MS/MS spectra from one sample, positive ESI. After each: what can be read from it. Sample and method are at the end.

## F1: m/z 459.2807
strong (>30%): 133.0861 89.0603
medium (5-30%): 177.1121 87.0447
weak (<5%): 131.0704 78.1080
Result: C20H42O11, seen as [M+H]+; assigned to decaethylene glycol, OCCOCCOCCOCCOCCOCCOCCOCCOCCOCCO. Class: Organooxygen compounds. Retention 291 s.
Peak assignments: 87.0447 C4H7O2+ | 89.0603 C4H9O2+ (piece *CCOCCO) | 133.0861 C6H13O3+ (piece *CCOCCOCCO) | 177.1121 C8H17O4+ (piece *CCOCCOCCOCCO)
Ranked candidates for C20H42O11 [M+H]+: decaethylene glycol, OCCOCCOCCOCCOCCOCCOCCOCCOCCOCCO: 0.91 | not listed: 0.09

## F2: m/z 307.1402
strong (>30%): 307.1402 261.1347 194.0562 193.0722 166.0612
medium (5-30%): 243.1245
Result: Likely formula C14H18N4O4 ([M+H]+, ion C14H19N4O4+). Class: Carboxylic acids and derivatives. Retention 343 s.
Peak assignments: 166.0612 C7H8N3O2+ | 193.0722 C8H9N4O2+ | 194.0562 C8H8N3O3+ | 243.1245 C13H15N4O+ (loss of CH2O2 + H2O) | 261.1347 C13H17N4O2+ (loss of CH2O2) | 307.1402 C14H19N4O4+ (precursor)
Ranked candidates for C14H18N4O4 [M+H]+: CCC(C)C(NC(=O)c1cc(C)c2c(=O)[nH][nH]c2n1)C(=O)O (in silico): 0.14 | not listed: 0.86

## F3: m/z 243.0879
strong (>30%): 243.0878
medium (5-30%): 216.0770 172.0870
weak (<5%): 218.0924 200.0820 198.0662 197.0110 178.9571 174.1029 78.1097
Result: The ion is C12H11N4O2+. Class: Pteridines and derivatives. Possibly formed in the source. Retention 342 s.
Peak assignments: 172.0870 C10H10N3+ (loss of C2HNO2) | 198.0662 C11H8N3O+ (loss of CH3NO) | 200.0820 C11H10N3O+ (loss of HNCO) | 216.0770 C11H10N3O2+ (loss of HCN) | 243.0878 C12H11N4O2+ (precursor)

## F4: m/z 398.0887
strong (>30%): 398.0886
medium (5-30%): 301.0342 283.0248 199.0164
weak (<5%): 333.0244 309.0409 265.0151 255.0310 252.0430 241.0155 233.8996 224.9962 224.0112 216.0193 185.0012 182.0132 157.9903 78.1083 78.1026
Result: Unassigned. Retention 236 s.

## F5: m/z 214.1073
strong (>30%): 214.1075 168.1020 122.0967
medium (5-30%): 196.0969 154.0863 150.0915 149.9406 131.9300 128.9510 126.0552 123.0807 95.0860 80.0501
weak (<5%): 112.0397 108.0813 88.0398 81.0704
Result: [M+H]+ of kainic acid (C10H15NO4); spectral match. C=C(C)C1CNC(C(=O)O)C1CC(=O)O. (Carboxylic acids and derivatives). Retention 184 s.
Peak assignments: 80.0501 C5H6N+ | 81.0704 C6H9+ | 88.0398 C3H6NO2+ | 95.0860 C7H11+ | 108.0813 C7H10N+ | 112.0397 C5H6NO2+ | 122.0967 C8H12N+ (loss of C2H4O4) | 123.0807 C8H11O+ (loss of C2H5NO3) | 126.0552 C6H8NO2+ (loss of C4H8O2) | 150.0915 C9H12NO+ (loss of CH2O2 + H2O) | 154.0863 C8H12NO2+ (piece *C1C(C(=C)C)CNC1C(=O)O) | 168.1020 C9H14NO2+ (loss of CH2O2) | 196.0969 C10H14NO3+ (loss of H2O) | 214.1075 C10H16NO4+ (precursor)

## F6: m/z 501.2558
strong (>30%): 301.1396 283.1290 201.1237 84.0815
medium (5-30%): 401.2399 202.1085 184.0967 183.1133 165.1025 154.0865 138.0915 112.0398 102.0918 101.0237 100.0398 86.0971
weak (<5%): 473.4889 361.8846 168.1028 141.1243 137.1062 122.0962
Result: Likely formula C22H36N4O9 ([M+H]+, ion C22H37N4O9+). Retention 319 s.
Peak assignments: 84.0815 C5H10N+ | 86.0971 C5H12N+ | 100.0398 C4H6NO2+ | 101.0237 C4H5O3+ | 102.0918 C5H12NO+ | 112.0398 C5H6NO2+ | 122.0962 C8H12N+ | 138.0915 C8H12NO+ | 154.0865 C8H12NO2+ | 165.1025 C9H13N2O+ | 168.1028 C9H14NO2+ | 183.1133 C9H15N2O2+ | 184.0967 C9H14NO3+ | 201.1237 C9H17N2O3+ | 202.1085 C9H16NO4+ | 283.1290 C13H19N2O5+ | 301.1396 C13H21N2O6+ | 401.2399 C18H33N4O6+
Ranked candidates for C22H36N4O9 [M+H]+: O=C1CCC(=O)OC(=O)CCC(=O)N(O)CCCCCNC(=O)CCC(=O)N(O)CCCCCN1 (in silico): 0.16 | not listed: 0.84

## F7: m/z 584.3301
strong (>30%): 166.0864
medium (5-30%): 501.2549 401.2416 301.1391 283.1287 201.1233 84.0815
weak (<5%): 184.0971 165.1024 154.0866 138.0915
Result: The ion is C27H46N5O9+. Retention 344 s.
Peak assignments: 84.0815 C5H10N+ | 138.0915 C8H12NO+ | 166.0864 C9H12NO2+ | 184.0971 C9H14NO3+ | 201.1233 C9H17N2O3+ | 283.1287 C13H19N2O5+ | 301.1391 C13H21N2O6+ | 501.2549 C22H37N4O9+ (loss of C5H9N)

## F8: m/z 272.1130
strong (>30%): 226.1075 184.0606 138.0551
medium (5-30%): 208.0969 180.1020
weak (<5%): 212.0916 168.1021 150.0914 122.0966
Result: Likely formula C12H17NO6 ([M+H]+, ion C12H18NO6+). Class: Carboxylic acids and derivatives. Retention 338 s.
Peak assignments: 138.0551 C7H8NO2+ | 150.0914 C9H12NO+ | 168.1021 C9H14NO2+ | 180.1020 C10H14NO2+ (loss of C2H4O4) | 184.0606 C8H10NO4+ (loss of C4H8O2) | 208.0969 C11H14NO3+ (loss of CH2O2 + H2O) | 226.1075 C11H16NO4+ (loss of CH2O2)

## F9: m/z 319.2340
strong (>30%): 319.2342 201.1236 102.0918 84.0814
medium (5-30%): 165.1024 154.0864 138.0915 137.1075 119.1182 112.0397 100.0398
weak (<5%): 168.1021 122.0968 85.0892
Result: Likely formula C14H30N4O4 ([M+H]+, ion C14H31N4O4+). Retention 258 s.
Peak assignments: 84.0814 C5H10N+ | 100.0398 C4H6NO2+ | 102.0918 C5H12NO+ | 112.0397 C5H6NO2+ | 119.1182 C5H15N2O+ | 137.1075 C8H13N2+ | 138.0915 C8H12NO+ | 154.0864 C8H12NO2+ | 165.1024 C9H13N2O+ | 201.1236 C9H17N2O3+ | 319.2342 C14H31N4O4+ (precursor)
Ranked candidates for C14H30N4O4 [M+H]+: NCCCCCN(O)C(=O)CCC(=O)NCCCCCNO (in silico): 0.17 | NCCCCCN(O)C(=O)CCC(=O)N(O)CCCCCN (in silico): 0.04 | not listed: 0.79

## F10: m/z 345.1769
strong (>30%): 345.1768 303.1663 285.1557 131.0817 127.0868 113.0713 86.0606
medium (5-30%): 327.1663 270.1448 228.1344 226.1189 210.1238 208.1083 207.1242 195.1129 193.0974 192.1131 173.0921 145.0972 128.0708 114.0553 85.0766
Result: Putatively Rhodotorulic acid (C14H24N4O6, [M+H]+): CC(=O)N(O)CCCC1NC(=O)C(CCCN(O)C(C)=O)NC1=O No standard was run, so an isomer is possible. Compound class: Organic acids and derivatives > Carboxylic acids and derivatives. Retention 196 s.
Peak assignments: 86.0606 C4H8NO+ | 113.0713 C5H9N2O+ | 114.0553 C5H8NO2+ | 127.0868 C6H11N2O+ | 128.0708 C6H10NO2+ | 131.0817 C5H11N2O2+ | 145.0972 C6H13N2O2+ | 173.0921 C7H13N2O3+ | 192.1131 C10H14N3O+ | 193.0974 C10H13N2O2+ | 195.1129 C10H15N2O2+ | 208.1083 C10H14N3O2+ | 210.1238 C10H16N3O2+ | 226.1189 C10H16N3O3+ | 228.1344 C10H18N3O3+ | 270.1448 C12H20N3O4+ (piece *CCCC1NC(=O)C(CCCN(O)C(C)=O)NC1=O) | 285.1557 C12H21N4O4+ (loss of C2H4O2) | 303.1663 C12H23N4O5+ (loss of C2H2O) | 345.1768 C14H25N4O6+ (precursor)

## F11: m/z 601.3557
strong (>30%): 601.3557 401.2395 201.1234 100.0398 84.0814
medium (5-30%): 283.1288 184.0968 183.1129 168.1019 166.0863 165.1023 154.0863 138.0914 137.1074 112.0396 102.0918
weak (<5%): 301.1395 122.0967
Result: [M+H]+, C27H48N6O9, O=C1CCC(=O)N(O)CCCCCNC(=O)CCC(=O)N(O)CCCCCNC(=O)CCC(=O)N(O)CCCCCN1, deferrioxamine E [level 2]. (Phenylpropanoids and polyketides / Macrolactams). Retention 321 s.
Peak assignments: 84.0814 C5H10N+ | 100.0398 C4H6NO2+ | 102.0918 C5H12NO+ | 112.0396 C5H6NO2+ | 122.0967 C8H12N+ | 137.1074 C8H13N2+ | 138.0914 C8H12NO+ | 154.0863 C8H12NO2+ | 165.1023 C9H13N2O+ | 166.0863 C9H12NO2+ | 168.1019 C9H14NO2+ | 183.1129 C9H15N2O2+ | 184.0968 C9H14NO3+ | 201.1234 C9H17N2O3+ | 283.1288 C13H19N2O5+ | 301.1395 C13H21N2O6+ | 401.2395 C18H33N4O6+ | 601.3557 C27H49N6O9+ (precursor)

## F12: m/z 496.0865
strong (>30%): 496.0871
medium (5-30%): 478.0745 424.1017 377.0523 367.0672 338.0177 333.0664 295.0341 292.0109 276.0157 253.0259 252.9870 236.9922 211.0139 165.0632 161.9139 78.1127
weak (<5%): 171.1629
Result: The ion is best explained as C17H15FN7O10+. Retention 218 s.
Peak assignments: 236.9922 C6H4FNO8+• | 252.9870 C6H4FNO9+• | 253.0259 C10H6FN2O5+ | 276.0157 C9H7FNO8+ | 333.0664 C8H11N7O8+• | 338.0177 C11H5FN5O7+ | 424.1017 C15H15FN7O7+ (loss of C2O3) | 478.0745 C17H13FN7O9+ (loss of H2O) | 496.0871 C17H15FN7O10+ (precursor)

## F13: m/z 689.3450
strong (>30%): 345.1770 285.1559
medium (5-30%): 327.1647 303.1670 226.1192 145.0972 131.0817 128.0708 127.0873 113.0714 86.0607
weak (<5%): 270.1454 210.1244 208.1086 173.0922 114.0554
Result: The ion is C28H49N8O12+. Class: Carboxylic acids and derivatives. Retention 190 s.
Peak assignments: 86.0607 C4H8NO+ | 113.0714 C5H9N2O+ | 114.0554 C5H8NO2+ | 127.0873 C6H11N2O+ | 128.0708 C6H10NO2+ | 131.0817 C5H11N2O2+ | 145.0972 C6H13N2O2+ | 173.0922 C7H13N2O3+ | 226.1192 C10H16N3O3+ | 270.1454 C12H20N3O4+ | 285.1559 C12H21N4O4+ | 303.1670 C12H23N4O5+ | 327.1647 C13H27O9+

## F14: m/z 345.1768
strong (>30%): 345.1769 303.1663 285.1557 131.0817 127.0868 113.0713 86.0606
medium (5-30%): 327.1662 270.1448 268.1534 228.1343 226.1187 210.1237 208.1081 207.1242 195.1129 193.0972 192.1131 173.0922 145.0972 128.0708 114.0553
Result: C14H24N4O6, [M+H]+: Rhodotorulic acid or an isomer (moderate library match). CC(=O)N(O)CCCC1NC(=O)C(CCCN(O)C(C)=O)NC1=O. Compound class: Organic acids and derivatives / Carboxylic acids and derivatives. Retention 168 s.
Peak assignments: 86.0606 C4H8NO+ | 113.0713 C5H9N2O+ | 114.0553 C5H8NO2+ | 127.0868 C6H11N2O+ | 128.0708 C6H10NO2+ | 131.0817 C5H11N2O2+ | 145.0972 C6H13N2O2+ | 173.0922 C7H13N2O3+ | 192.1131 C10H14N3O+ | 193.0972 C10H13N2O2+ | 195.1129 C10H15N2O2+ | 208.1081 C10H14N3O2+ | 210.1237 C10H16N3O2+ | 226.1187 C10H16N3O3+ | 228.1343 C10H18N3O3+ | 270.1448 C12H20N3O4+ (loss of C2H5NO2) | 285.1557 C12H21N4O4+ (loss of C2H4O2) | 303.1663 C12H23N4O5+ (loss of C2H2O) | 345.1769 C14H25N4O6+ (precursor)

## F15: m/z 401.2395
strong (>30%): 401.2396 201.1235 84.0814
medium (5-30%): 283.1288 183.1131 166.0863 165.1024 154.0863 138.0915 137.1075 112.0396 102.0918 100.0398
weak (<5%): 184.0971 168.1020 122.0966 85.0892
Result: The ion is C18H33N4O6+. Class: Macrolactams. Retention 316 s.
Peak assignments: 84.0814 C5H10N+ | 100.0398 C4H6NO2+ | 102.0918 C5H12NO+ | 112.0396 C5H6NO2+ | 137.1075 C8H13N2+ | 138.0915 C8H12NO+ | 154.0863 C8H12NO2+ | 165.1024 C9H13N2O+ | 166.0863 C9H12NO2+ | 183.1131 C9H15N2O2+ | 201.1235 C9H17N2O3+ | 283.1288 C13H19N2O5+ | 401.2396 C18H33N4O6+ (precursor)

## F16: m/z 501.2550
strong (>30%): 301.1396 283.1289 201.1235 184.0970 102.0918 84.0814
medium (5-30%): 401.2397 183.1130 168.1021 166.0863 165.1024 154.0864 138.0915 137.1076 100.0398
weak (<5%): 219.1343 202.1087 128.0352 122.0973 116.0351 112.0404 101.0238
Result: Likely formula C22H36N4O9 ([M+H]+, ion C22H37N4O9+). Retention 263 s.
Peak assignments: 84.0814 C5H10N+ | 100.0398 C4H6NO2+ | 101.0238 C4H5O3+ | 102.0918 C5H12NO+ | 128.0352 C5H6NO3+ | 137.1076 C8H13N2+ | 138.0915 C8H12NO+ | 154.0864 C8H12NO2+ | 165.1024 C9H13N2O+ | 166.0863 C9H12NO2+ | 168.1021 C9H14NO2+ | 183.1130 C9H15N2O2+ | 184.0970 C9H14NO3+ | 201.1235 C9H17N2O3+ | 219.1343 C9H19N2O4+ | 283.1289 C13H19N2O5+ | 301.1396 C13H21N2O6+ | 401.2397 C18H33N4O6+
Ranked candidates for C22H36N4O9 [M+H]+: O=C1CCC(=O)OC(=O)CCC(=O)N(O)CCCCCNC(=O)CCC(=O)N(O)CCCCCN1 (in silico): 0.16 | not listed: 0.84

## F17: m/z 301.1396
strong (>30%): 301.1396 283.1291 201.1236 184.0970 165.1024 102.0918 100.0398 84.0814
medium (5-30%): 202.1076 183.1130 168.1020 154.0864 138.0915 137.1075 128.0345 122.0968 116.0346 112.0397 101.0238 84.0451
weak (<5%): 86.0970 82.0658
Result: The ion is C13H21N2O6+. Retention 262 s.
Peak assignments: 82.0658 C5H8N+ | 84.0451 C4H6NO+ | 84.0814 C5H10N+ | 86.0970 C5H12N+ | 100.0398 C4H6NO2+ | 101.0238 C4H5O3+ | 102.0918 C5H12NO+ | 112.0397 C5H6NO2+ | 116.0346 C4H6NO3+ | 122.0968 C8H12N+ | 128.0345 C5H6NO3+ | 137.1075 C8H13N2+ | 138.0915 C8H12NO+ | 154.0864 C8H12NO2+ | 165.1024 C9H13N2O+ | 168.1020 C9H14NO2+ | 183.1130 C9H15N2O2+ | 184.0970 C9H14NO3+ | 201.1236 C9H17N2O3+ | 202.1076 C9H16NO4+ (loss of C4H5NO2) | 283.1291 C13H19N2O5+ (loss of H2O) | 301.1396 C13H21N2O6+ (precursor)

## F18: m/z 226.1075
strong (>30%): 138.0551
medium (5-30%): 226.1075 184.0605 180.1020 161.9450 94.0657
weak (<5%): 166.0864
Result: The ion is C11H16NO4+. Retention 335 s.
Peak assignments: 94.0657 C6H8N+ | 138.0551 C7H8NO2+ (loss of C4H8O2) | 180.1020 C10H14NO2+ (loss of CH2O2) | 184.0605 C8H10NO4+ (loss of C3H6) | 226.1075 C11H16NO4+ (precursor)

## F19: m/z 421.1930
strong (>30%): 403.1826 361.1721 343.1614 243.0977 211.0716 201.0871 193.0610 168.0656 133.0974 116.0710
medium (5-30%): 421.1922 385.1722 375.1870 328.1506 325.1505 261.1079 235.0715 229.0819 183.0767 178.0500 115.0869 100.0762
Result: [M+H]+ of Schizokinen (C16H28N4O9); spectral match. O=C(C)N(O)CCCNC(=O)CC(O)(CC(=O)NCCCN(O)C(C)=O)C(=O)O A positional isomer or stereoisomer could give the same spectrum. Compound class: Lipids and lipid-like molecules > Fatty Acyls. Retention 217 s.
Peak assignments: 100.0762 C5H10NO+ | 115.0869 C5H11N2O+ | 116.0710 C5H10NO2+ (piece *CCCN(O)C(C)=O) | 133.0974 C5H13N2O2+ (piece *NCCCN(O)C(C)=O) | 168.0656 C8H10NO3+ | 178.0500 C9H8NO3+ | 183.0767 C8H11N2O3+ | 193.0610 C9H9N2O3+ | 201.0871 C8H13N2O4+ | 211.0716 C9H11N2O4+ | 229.0819 C9H13N2O5+ | 243.0977 C10H15N2O5+ | 261.1079 C10H17N2O6+ (piece *CC(O)(CC(=O)NCCCN(O)C(C)=O)C(=O)O) | 328.1506 C14H22N3O6+ (loss of C2H7NO3) | 343.1614 C14H23N4O6+ (loss of C2H6O3) | 361.1721 C14H25N4O7+ (loss of C2H4O2) | 403.1826 C16H27N4O8+ (loss of H2O) | 421.1922 C16H29N4O9+ (precursor)

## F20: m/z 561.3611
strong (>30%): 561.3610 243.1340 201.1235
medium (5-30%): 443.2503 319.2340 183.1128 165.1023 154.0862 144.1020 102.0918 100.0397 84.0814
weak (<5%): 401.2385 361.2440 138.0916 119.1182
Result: deferoxamine, C25H48N6O8, [M+H]+, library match (level 2). SMILES CC(=O)N(O)CCCCCNC(=O)CCC(=O)N(O)CCCCCNC(=O)CCC(=O)N(O)CCCCCN. Compound class: Organic acids and derivatives / Carboxylic acids and derivatives. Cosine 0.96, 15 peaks. Retention 263 s.
Peak assignments: 84.0814 C5H10N+ | 100.0397 C4H6NO2+ | 102.0918 C5H12NO+ | 119.1182 C5H15N2O+ (piece *N(O)CCCCCN) | 138.0916 C8H12NO+ | 144.1020 C7H14NO2+ (piece *CCCCCN(O)C(C)=O) | 154.0862 C8H12NO2+ | 165.1023 C9H13N2O+ | 183.1128 C9H15N2O2+ | 201.1235 C9H17N2O3+ | 243.1340 C11H19N2O4+ (piece *C(=O)CCC(=O)NCCCCCN(O)C(C)=O) | 319.2340 C14H31N4O4+ (piece *N(O)CCCCCNC(=O)CCC(=O)N(O)CCCCCN) | 361.2440 C16H33N4O5+ | 443.2503 C20H35N4O7+ | 561.3610 C25H49N6O8+ (precursor)

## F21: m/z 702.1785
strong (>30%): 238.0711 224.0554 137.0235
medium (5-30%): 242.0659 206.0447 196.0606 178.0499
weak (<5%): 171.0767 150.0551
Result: The ion is C31H32N3O16+. Class: Benzene and substituted derivatives. Retention 396 s.
Peak assignments: 137.0235 C7H5O3+ | 150.0551 C8H8NO2+ | 171.0767 C7H11N2O3+ | 178.0499 C9H8NO3+ | 196.0606 C9H10NO4+ | 206.0447 C10H8NO4+ | 224.0554 C10H10NO5+ | 238.0711 C11H12NO5+ | 242.0659 C10H12NO6+

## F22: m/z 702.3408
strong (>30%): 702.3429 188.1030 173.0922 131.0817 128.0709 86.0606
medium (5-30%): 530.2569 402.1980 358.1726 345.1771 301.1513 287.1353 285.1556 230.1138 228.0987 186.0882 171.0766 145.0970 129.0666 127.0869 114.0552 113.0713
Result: Likely formula C28H47N9O12 ([M+H]+, ion C28H48N9O12+). Class: Carboxylic acids and derivatives. Retention 263 s.
Peak assignments: 86.0606 C4H8NO+ | 113.0713 C5H9N2O+ | 114.0552 C5H8NO2+ | 127.0869 C6H11N2O+ | 128.0709 C6H10NO2+ | 129.0666 C5H9N2O2+ | 131.0817 C5H11N2O2+ | 145.0970 C6H13N2O2+ | 171.0766 C7H11N2O3+ | 173.0922 C7H13N2O3+ | 186.0882 C7H12N3O3+ | 188.1030 C7H14N3O3+ | 230.1138 C9H16N3O4+ | 287.1353 C11H19N4O5+ | 301.1513 C12H21N4O5+ | 358.1726 C14H24N5O6+ | 530.2569 C21H36N7O9+ | 702.3429 C28H48N9O12+ (precursor)
Ranked candidates for C28H47N9O12 [M+H]+: CC(=O)N(O)CCCC1NC(=O)CNC(=O)CNC(=O)C(C)NC(=O)C(CCCN(O)C(C)=O)NC(=O)C(CCCN(O)C(C)=O)NC1=O (in silico): 0.15 | CC(=O)N(O)CCCC1N=C(O)CN=C(O)C(C)N=C(O)CN=C(O)C(CCCN(O)C(C)=O)N=C(O)C(CCCN(O)C(C)=O)N=C1O: 0.05 | not listed: 0.80

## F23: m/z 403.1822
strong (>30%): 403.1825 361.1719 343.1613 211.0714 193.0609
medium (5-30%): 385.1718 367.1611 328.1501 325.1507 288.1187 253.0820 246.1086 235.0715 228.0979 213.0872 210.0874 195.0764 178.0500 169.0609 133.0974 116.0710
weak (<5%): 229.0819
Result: Likely formula C16H26N4O8 ([M+H]+, ion C16H27N4O8+). Retention 245 s.
Peak assignments: 116.0710 C5H10NO2+ | 133.0974 C5H13N2O2+ | 169.0609 C7H9N2O3+ | 178.0500 C9H8NO3+ | 193.0609 C9H9N2O3+ | 195.0764 C9H11N2O3+ | 210.0874 C9H12N3O3+ | 211.0714 C9H11N2O4+ | 213.0872 C9H13N2O4+ | 228.0979 C9H14N3O4+ | 229.0819 C9H13N2O5+ | 246.1086 C9H16N3O5+ | 253.0820 C11H13N2O5+ | 288.1187 C11H18N3O6+ | 325.1507 C14H21N4O5+ (loss of C2H6O3) | 328.1501 C14H22N3O6+ (loss of C2H5NO2) | 343.1613 C14H23N4O6+ (loss of C2H4O2) | 361.1719 C14H25N4O7+ (loss of C2H2O) | 367.1611 C16H23N4O6+ (loss of 2 H2O) | 385.1718 C16H25N4O7+ (loss of H2O) | 403.1825 C16H27N4O8+ (precursor)
Ranked candidates: CC(=O)N(O)CCCNC(=O)CC1(O)CC(=O)N(CCCN(O)C(C)=O)C1=O as [M+H]+: 0.50 | Schizokinen, CC(=O)N(O)CCCNC(=O)CC(O)(CC(=O)NCCCN(O)C(C)=O)C(=O)O as [M+H-H2O]+: 0.25 | not listed: 0.25

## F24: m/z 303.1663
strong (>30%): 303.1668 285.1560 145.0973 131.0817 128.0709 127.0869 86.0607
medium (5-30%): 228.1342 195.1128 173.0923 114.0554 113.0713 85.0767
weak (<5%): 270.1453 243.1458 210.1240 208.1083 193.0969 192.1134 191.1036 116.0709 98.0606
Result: Likely formula C12H22N4O5 ([M+H]+, ion C12H23N4O5+). Class: Carboxylic acids and derivatives. Retention 189 s.
Peak assignments: 85.0767 C4H9N2+ | 86.0607 C4H8NO+ | 98.0606 C5H8NO+ | 113.0713 C5H9N2O+ | 114.0554 C5H8NO2+ | 127.0869 C6H11N2O+ | 128.0709 C6H10NO2+ | 131.0817 C5H11N2O2+ | 145.0973 C6H13N2O2+ | 173.0923 C7H13N2O3+ | 191.1036 C7H15N2O4+ | 195.1128 C10H15N2O2+ | 228.1342 C10H18N3O3+ (loss of C2H5NO2) | 285.1560 C12H21N4O4+ (loss of H2O) | 303.1668 C12H23N4O5+ (precursor)
Ranked candidates for C12H22N4O5 [M+H]+: CC(=O)N(O)CCCC(N)C(=O)NC1CCCN(O)C1=O (in silico): 0.23 | not listed: 0.77

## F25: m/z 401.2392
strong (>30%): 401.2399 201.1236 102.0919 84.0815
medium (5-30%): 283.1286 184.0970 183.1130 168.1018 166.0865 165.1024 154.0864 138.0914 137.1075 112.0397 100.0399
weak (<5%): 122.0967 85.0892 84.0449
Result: The ion is C18H33N4O6+. Class: Macrolactams. Retention 265 s.
Peak assignments: 84.0815 C5H10N+ | 100.0399 C4H6NO2+ | 102.0919 C5H12NO+ | 112.0397 C5H6NO2+ | 122.0967 C8H12N+ | 137.1075 C8H13N2+ | 138.0914 C8H12NO+ | 154.0864 C8H12NO2+ | 165.1024 C9H13N2O+ | 166.0865 C9H12NO2+ | 168.1018 C9H14NO2+ | 183.1130 C9H15N2O2+ | 184.0970 C9H14NO3+ | 201.1236 C9H17N2O3+ | 283.1286 C13H19N2O5+ | 401.2399 C18H33N4O6+ (precursor)

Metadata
MS platform: Q Exactive
Material: siderophore standard mixture
Run type: standard
Dose: 100 uM iron
Dataset: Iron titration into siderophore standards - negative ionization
Tags: siderophore, negative ionization mode, iron-binding, metal-binding
